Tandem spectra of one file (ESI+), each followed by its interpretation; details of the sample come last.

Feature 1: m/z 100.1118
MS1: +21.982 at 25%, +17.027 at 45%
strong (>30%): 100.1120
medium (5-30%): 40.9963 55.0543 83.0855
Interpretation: Ion formula C6H14N+; adduct and structure open. RT 6.4 min. Collision energy 50.
Peak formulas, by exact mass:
- 55.0543: C4H7+ (C2H7N lost)
- 83.0855: C6H11+ (NH3 lost)
- 100.1120: precursor

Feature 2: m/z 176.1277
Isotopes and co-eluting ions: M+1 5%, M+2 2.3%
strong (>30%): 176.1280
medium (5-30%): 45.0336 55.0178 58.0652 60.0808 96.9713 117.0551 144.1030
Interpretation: Ion formula C8H18NO3+; adduct and structure open. RT 6.4 min. Collision energy 50.
Peak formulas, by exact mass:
- 45.0336: C2H5O+ (C6H13NO2 lost)
- 55.0178: C3H3O+ (C5H15NO2 lost)
- 58.0652: C3H8N+ (C5H10O3 lost)
- 60.0808: C3H10N+ (C5H8O3 lost)
- 117.0551: C5H9O3+ (C3H9N lost)
- 176.1280: precursor
Chance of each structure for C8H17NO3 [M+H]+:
- 30% (2-carboxy-3-methoxypropyl)-trimethylazanium, COCC(C[N+](C)(C)C)C(=O)[O-]
- 70% something else

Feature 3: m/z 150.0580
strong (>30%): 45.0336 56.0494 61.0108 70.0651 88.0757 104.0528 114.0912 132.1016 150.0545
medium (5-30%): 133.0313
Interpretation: Methionine, CSCCC(N)C(=O)O; C5H11NO2S, [M+H]+. No standard was run. Likely class: Carboxylic acids and derivatives. RT 6.4 min. Collision energy 50.
Peak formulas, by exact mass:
- 45.0336: C2H5O+ (C3H7NOS lost)
- 56.0494: C3H6N+ (C2H6O2S lost)
- 61.0108: C2H5S+ (C3H7NO2 lost)
- 70.0651: C4H8N+ (CH4O2S lost)
- 88.0757: C4H10NO+ (CH2OS lost)
- 104.0528: C4H10NS+ (CH2O2 lost)
- 133.0313: C5H9O2S+ (NH3 lost)
Chance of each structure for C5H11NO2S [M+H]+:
- 91% Methionine, CSCCC(N)C(=O)O
- 9% something else

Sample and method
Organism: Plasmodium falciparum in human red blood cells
Instrument: Thermo Orbitrap Exploris 240
Health: infected
Strain: PfD7-GFP
Time: 12 h
Material: red blood cells
Treatment: vehicle (DMSO)
Sample: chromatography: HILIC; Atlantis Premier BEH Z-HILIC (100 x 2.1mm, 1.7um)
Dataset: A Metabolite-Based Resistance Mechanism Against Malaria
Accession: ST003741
